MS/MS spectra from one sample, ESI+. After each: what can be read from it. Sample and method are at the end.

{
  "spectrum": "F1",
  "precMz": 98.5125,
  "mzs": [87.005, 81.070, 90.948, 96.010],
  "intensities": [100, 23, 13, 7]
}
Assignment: Unknown. tR 7.5 min.

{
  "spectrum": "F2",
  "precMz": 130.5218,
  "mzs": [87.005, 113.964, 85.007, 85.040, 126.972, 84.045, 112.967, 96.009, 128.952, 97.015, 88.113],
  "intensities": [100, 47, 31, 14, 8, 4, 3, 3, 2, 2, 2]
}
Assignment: No confident match or formula. tR 7.6 min.

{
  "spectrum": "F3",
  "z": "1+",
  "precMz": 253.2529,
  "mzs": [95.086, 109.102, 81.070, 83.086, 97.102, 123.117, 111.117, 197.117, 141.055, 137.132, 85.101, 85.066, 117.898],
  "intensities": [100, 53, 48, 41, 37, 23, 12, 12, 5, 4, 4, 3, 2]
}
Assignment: Fragment formulas: 109.102 C8H13+, 95.086 C7H11+, 83.086 C6H11+, 81.070 C6H9+. Composition C17H33O+; not identified further. tR 7.6 min.
Ranked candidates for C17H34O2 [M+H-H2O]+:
5-hydroxyheptadecan-2-one, CCCCCCCCCCCCC(O)CCC(C)=O (18%)
2-hydroxyheptadecan-4-one, CCCCCCCCCCCCCC(=O)CC(C)O (5%)
none of these (77%)

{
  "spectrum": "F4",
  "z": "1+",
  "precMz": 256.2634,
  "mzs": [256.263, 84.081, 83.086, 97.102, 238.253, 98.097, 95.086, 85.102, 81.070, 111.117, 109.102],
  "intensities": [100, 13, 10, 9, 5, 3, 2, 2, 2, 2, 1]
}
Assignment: Assigned ions: 238.253 C16H32N+, 97.102 C7H13+, 84.081 C5H10N+, 83.086 C6H11+. C16H34NO+; most likely C16H33NO as [M+H]+. No structure assigned. tR 7.8 min.

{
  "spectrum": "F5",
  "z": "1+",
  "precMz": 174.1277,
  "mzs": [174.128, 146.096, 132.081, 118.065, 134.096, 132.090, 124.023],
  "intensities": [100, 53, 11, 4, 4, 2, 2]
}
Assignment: Fragments: 146.096 C10H12N+, 134.096 C9H12N+, 132.081 C9H10N+, 118.065 C8H8N+. Composition C12H16N+; not identified further. tR 7.9 min.

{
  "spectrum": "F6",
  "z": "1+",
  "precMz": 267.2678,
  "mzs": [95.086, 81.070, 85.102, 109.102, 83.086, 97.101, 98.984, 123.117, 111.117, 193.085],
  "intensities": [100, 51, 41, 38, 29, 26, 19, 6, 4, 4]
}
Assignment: Composition C18H35O+; not identified further. Class: Fatty Acyls. tR 7.9 min.
Ranked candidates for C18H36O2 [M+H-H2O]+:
stearic acid, CCCCCCCCCCCCCCCCCC(=O)O (10%)
none of these (90%)

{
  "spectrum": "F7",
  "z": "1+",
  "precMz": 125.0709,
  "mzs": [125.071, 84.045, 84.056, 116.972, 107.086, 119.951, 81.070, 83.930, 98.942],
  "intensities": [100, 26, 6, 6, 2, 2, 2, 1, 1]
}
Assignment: Composition C6H9N2O+; not identified further. tR 8.0 min.

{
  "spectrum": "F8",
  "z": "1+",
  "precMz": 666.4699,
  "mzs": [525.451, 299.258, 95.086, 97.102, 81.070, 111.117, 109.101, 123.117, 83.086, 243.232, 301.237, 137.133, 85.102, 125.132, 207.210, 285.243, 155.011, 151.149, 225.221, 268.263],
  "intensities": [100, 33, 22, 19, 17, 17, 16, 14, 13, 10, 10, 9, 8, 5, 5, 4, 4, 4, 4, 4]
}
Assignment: Composition C34H69NO9P+; not identified further. Class: Glycerophospholipids. tR 8.0 min.

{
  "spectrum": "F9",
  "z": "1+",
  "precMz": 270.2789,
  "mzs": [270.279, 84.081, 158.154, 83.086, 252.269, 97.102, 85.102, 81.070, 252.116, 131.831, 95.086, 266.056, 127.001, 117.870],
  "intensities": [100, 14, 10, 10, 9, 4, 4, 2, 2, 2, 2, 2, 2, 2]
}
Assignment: C17H36NO+; most likely C17H35NO as [M+H]+. No structure assigned. tR 8.0 min.

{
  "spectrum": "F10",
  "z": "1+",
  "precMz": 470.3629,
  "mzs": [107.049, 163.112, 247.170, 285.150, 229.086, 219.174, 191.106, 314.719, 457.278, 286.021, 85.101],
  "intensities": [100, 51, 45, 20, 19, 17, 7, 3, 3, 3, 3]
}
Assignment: Fragment formulas: 163.112 C11H15O+, 107.049 C7H7O+. Best ion formula, uncertain: C30H48NO3+. tR 8.1 min.
Ranked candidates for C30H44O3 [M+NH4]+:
2,2-bis(3,5-ditert-butyl-4-hydroxyphenyl)acetaldehyde, CC(C)(C)c1cc(C(C=O)c2cc(C(C)(C)C)c(O)c(C(C)(C)C)c2)cc(C(C)(C)C)c1O (34%)
none of these (66%)

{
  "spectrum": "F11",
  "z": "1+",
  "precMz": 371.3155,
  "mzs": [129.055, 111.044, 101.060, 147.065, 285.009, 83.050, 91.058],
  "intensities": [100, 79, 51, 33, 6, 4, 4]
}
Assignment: [M+H]+, C22H42O4, CCCCC(CC)COC(=O)CCCCC(=O)OCC(CC)CCCC, Di(2-ethylhexyl) adipate [level 2]. Class: Fatty Acyls. tR 8.1 min.

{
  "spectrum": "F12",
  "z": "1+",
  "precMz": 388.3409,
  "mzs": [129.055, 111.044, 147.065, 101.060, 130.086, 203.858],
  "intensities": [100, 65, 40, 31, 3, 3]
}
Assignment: Fragments: 147.065 C6H11O4+, 129.055 C6H9O3+, 111.044 C6H7O2+, 101.060 C5H9O2+. [M+NH4]+ of C22H42O4: Di(2-ethylhexyl) adipate, CCCCC(CC)COC(=O)CCCCC(=O)OCC(CC)CCCC. Class: Fatty Acyls. tR 8.1 min.
Ranked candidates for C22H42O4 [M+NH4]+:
Di(2-ethylhexyl) adipate, CCCCC(CC)COC(=O)CCCCC(=O)OCC(CC)CCCC (91%)
none of these (9%)

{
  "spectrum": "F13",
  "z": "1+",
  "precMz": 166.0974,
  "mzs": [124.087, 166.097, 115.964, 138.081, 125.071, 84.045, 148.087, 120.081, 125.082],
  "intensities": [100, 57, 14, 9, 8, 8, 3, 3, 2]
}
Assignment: C8H12N3O+; most likely C8H11N3O as [M+H]+. No structure assigned. Class: Organonitrogen compounds. tR 8.3 min.
Ranked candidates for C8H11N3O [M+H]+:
N-(4,6-dimethylpyrimidin-2-yl)acetamide, CC(=O)Nc1nc(C)cc(C)n1 (5%)
N-(2,5-dimethylpyrimidin-4-yl)acetamide, CC(=O)Nc1nc(C)ncc1C (in silico) (5%)
none of these (90%)

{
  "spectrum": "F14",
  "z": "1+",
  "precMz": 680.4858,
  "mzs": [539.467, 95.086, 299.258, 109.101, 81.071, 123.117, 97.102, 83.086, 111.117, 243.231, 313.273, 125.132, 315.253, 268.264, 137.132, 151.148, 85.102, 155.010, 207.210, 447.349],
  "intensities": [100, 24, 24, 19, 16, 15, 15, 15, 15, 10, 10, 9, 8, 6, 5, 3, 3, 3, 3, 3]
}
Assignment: Composition C35H71NO9P+; not identified further. Class: Glycerophospholipids. tR 8.3 min.

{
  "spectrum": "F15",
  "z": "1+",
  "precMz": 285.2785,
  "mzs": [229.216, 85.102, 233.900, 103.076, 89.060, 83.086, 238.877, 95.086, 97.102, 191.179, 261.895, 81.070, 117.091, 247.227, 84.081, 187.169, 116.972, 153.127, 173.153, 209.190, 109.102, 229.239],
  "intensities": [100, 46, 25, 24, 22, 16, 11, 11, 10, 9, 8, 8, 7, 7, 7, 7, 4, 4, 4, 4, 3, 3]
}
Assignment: C18H37O2+; most likely C18H36O2 as [M+H]+. No structure assigned. Class: Fatty Acyls. tR 8.3 min.

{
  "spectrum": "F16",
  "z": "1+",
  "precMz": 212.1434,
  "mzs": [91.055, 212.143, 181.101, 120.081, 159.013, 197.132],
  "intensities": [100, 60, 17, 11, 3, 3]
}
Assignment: Assigned ions: 181.101 C14H13+, 120.081 C8H10N+, 91.055 C7H7+. Composition C15H18N+; not identified further. Class: Benzene and substituted derivatives. tR 8.4 min.

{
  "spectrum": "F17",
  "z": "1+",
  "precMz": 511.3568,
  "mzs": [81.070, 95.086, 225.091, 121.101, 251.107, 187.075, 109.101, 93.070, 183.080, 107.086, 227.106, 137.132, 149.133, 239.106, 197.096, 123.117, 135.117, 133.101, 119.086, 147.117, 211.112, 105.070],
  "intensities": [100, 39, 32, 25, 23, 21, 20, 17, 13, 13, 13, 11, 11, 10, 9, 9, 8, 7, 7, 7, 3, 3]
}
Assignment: Peaks explained: 251.107 C17H15O2+, 225.091 C15H13O2+, 187.075 C12H11O2+, 121.101 C9H13+, 95.086 C7H11+, 81.070 C6H9+. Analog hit: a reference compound | CC(=O)c1ccc(C#CC2(O)CCC3(C)C(CCC4C3CCC3(C)C(C(C)=O)CCC43)C2)cc1 | [M+H-H2O]+ | delta +68.0626 | +C5H8. 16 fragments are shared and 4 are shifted. Ion formula C36H47O2+. Treat the relationship as a lead only. tR 8.5 min.

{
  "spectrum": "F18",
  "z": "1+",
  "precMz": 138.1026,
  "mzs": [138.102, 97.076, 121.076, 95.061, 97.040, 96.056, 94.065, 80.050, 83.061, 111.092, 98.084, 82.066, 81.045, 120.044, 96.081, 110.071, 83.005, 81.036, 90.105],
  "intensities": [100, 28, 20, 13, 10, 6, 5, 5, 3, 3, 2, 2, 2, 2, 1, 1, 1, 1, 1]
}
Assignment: Assigned ions: 121.076 C7H9N2+, 97.076 C5H9N2+, 95.061 C5H7N2+. Composition C7H12N3+; not identified further. tR 8.5 min.

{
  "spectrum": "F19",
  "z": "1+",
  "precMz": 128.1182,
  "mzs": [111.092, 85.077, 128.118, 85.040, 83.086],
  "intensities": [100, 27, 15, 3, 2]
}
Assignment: C6H14N3+; most likely C6H13N3 as [M+H]+. No structure assigned. tR 8.5 min.

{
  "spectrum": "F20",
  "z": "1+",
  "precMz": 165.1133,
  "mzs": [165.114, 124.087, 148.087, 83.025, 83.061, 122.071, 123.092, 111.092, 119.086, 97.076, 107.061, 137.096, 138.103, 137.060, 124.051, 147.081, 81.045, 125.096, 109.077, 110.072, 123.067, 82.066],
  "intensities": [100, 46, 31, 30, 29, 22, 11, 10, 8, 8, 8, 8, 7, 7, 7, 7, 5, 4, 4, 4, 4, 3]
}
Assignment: Peaks explained: 148.087 C8H10N3+, 124.087 C6H10N3+. Composition C8H13N4+; not identified further. tR 8.6 min.

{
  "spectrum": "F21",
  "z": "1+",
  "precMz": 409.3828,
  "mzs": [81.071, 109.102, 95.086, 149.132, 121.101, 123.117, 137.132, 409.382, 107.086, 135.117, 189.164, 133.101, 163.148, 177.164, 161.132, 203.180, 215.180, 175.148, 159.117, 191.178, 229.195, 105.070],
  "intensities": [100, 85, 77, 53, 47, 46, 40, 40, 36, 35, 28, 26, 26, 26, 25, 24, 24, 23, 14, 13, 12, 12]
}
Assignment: Assigned ions: 109.102 C8H13+, 95.086 C7H11+, 81.071 C6H9+. Composition C30H49+; not identified further. tR 8.6 min.

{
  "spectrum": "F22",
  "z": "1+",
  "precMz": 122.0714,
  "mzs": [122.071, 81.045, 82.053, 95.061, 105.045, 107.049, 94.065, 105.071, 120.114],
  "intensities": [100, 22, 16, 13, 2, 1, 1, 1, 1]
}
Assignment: Composition C6H8N3+; not identified further. tR 8.7 min.

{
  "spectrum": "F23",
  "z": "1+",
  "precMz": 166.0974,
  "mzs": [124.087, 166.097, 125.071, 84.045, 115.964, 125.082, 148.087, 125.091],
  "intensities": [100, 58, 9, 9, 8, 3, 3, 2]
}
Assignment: Fragments: 125.071 C6H9N2O+, 124.087 C6H10N3+. Composition C8H12N3O+; not identified further. Class: Organonitrogen compounds. tR 8.7 min.

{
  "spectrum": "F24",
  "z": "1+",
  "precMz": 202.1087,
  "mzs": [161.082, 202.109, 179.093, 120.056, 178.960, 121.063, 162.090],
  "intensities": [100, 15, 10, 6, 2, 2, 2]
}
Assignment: Composition C10H12N5+; not identified further. tR 8.7 min.

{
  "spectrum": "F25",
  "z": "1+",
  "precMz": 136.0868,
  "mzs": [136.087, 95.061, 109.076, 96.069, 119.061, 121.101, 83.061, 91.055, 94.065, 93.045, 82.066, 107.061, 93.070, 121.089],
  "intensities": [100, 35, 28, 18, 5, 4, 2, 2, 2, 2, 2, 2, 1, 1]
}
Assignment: Composition C7H10N3+; not identified further. tR 8.8 min.

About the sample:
Source: Streptomyces albus
Instrument: Q Exactive
Preparation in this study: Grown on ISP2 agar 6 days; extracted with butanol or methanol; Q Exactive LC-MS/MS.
Sample metadata: strain: J1074; medium: ISP2 agar; time: 6 days
Project: Streptomyces albus J1074
